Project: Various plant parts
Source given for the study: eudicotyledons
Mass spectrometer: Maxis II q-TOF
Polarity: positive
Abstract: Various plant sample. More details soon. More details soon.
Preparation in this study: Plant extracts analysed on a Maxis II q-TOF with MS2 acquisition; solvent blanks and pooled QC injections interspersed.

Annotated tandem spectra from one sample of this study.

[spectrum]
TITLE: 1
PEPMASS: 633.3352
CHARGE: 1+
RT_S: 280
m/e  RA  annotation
83.051  0.33
267.173  0.37  C19H23O+
285.184  0.21  C19H25O2+
295.168  0.44
313.179  0.42  C20H25O3+
355.189  0.14
373.200  0.15
475.234  0.75  C26H35O8+
515.264  1.00
516.268  0.20
Result: Composition C33H49N2O10+; not identified further. This ion alone may not settle the call.

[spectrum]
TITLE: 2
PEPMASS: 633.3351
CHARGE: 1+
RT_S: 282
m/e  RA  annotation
83.051  0.31
161.096  0.15  C11H13O+
267.173  0.35  C19H23O+
285.184  0.18  C19H25O2+
295.169  0.44  C20H23O2+
313.180  0.46  C20H25O3+
373.201  0.17  C22H29O5+
475.233  0.71  C26H35O8+
515.265  1.00  C29H39O8+
516.267  0.16
Result: Composition C33H49N2O10+; not identified further. This ion alone may not settle the call.

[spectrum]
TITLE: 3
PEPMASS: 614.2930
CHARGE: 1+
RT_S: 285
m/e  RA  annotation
105.034  1.00  C7H5O+
229.156  0.24  C16H21O+
267.172  0.72  C19H23O+
277.159  0.25  C20H21O+
285.182  0.32  C19H25O2+
295.168  0.88  C20H23O2+
313.178  0.69  C20H25O3+
355.189  0.26  C22H27O4+
475.232  0.47  C26H35O8+
537.246  0.66  C31H37O8+
Result: C33H44NO10+; most likely C33H40O10 as [M+NH4]+. No structure assigned.

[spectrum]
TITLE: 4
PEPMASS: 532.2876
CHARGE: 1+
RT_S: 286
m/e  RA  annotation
83.051  0.05
159.079  0.07  C11H11O+
249.164  0.08  C19H21+
267.173  0.15  C19H23O+
277.158  0.15  C20H21O+
295.168  1.00  C20H23O2+
296.171  0.25
313.179  0.09  C20H25O3+
355.190  0.15  C22H27O4+
395.220  0.11  C25H31O4+
Result: C29H42NO8+; most likely C29H38O8 as [M+NH4]+. No structure assigned.

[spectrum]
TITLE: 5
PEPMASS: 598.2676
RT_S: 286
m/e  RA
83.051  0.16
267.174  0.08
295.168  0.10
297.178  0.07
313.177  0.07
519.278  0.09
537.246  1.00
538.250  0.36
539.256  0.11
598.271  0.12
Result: Unassigned.

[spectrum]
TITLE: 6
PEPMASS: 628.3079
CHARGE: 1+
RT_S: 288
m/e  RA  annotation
91.055  0.23  C7H7+
161.096  0.22  C11H13O+
267.172  0.69  C19H23O+
285.183  0.43  C19H25O2+
295.168  0.78  C20H23O2+
313.178  1.00  C20H25O3+
331.189  0.25  C20H27O4+
373.201  0.31  C22H29O5+
551.265  0.83  C32H39O8+
552.266  0.27
Result: C34H46NO10+; most likely C34H42O10 as [M+NH4]+. No structure assigned.

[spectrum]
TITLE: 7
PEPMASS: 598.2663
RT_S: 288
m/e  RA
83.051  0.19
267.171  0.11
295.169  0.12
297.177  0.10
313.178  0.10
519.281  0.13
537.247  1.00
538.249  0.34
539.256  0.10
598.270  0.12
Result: Not annotated.

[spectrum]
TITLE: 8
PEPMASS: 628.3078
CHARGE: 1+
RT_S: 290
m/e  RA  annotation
225.126  0.22  C16H17O+
267.173  0.64  C19H23O+
285.184  0.45  C19H25O2+
295.169  0.82  C20H23O2+
313.179  1.00  C20H25O3+
314.182  0.23
331.189  0.23  C20H27O4+
373.201  0.30  C22H29O5+
551.265  0.81  C32H39O8+
552.269  0.30
Result: C34H46NO10+; most likely C34H42O10 as [M+NH4]+. No structure assigned.

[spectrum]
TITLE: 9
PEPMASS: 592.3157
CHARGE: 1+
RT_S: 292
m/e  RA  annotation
83.052  0.31
267.174  0.55  C19H23O+
285.185  0.31  C19H25O2+
295.169  0.70  C20H23O2+
313.180  0.73  C20H25O3+
373.201  0.23  C22H29O5+
475.235  0.80  C26H35O8+
515.267  1.00  C29H39O8+
516.269  0.24
517.281  0.54  C29H41O8+
Result: C31H46NO10+; most likely C31H42O10 as [M+NH4]+. No structure assigned.

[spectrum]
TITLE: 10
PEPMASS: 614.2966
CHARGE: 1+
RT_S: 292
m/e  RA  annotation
105.035  0.65  C7H5O+
267.174  0.47
285.185  0.27
295.169  0.59
313.180  0.64
355.190  0.19
475.236  0.89  C26H35O8+
476.236  0.23
537.252  1.00
538.254  0.34
Result: Composition C31H45NNaO10+; not identified further. This ion alone may not settle the call.

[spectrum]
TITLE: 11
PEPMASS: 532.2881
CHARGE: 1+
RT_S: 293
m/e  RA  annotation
83.051  0.06
159.080  0.08  C11H11O+
249.163  0.08  C19H21+
267.174  0.15  C19H23O+
277.157  0.15  C20H21O+
295.169  1.00  C20H23O2+
296.172  0.24
313.179  0.09  C20H25O3+
355.189  0.15  C22H27O4+
395.221  0.09  C25H31O4+
Result: C29H42NO8+; most likely C29H38O8 as [M+NH4]+. No structure assigned. Likely class: Prenol lipids.

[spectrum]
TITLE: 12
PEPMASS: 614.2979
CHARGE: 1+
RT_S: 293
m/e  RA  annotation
105.035  0.82  C7H5O+
267.174  0.56  C19H23O+
285.185  0.30  C19H25O2+
295.169  0.71  C20H23O2+
313.180  0.78  C20H25O3+
355.190  0.20  C22H27O4+
475.236  0.96  C26H35O8+
476.238  0.27
537.253  1.00  C31H37O8+
538.254  0.39
Result: C33H44NO10+; most likely C33H40O10 as [M+NH4]+. No structure assigned.
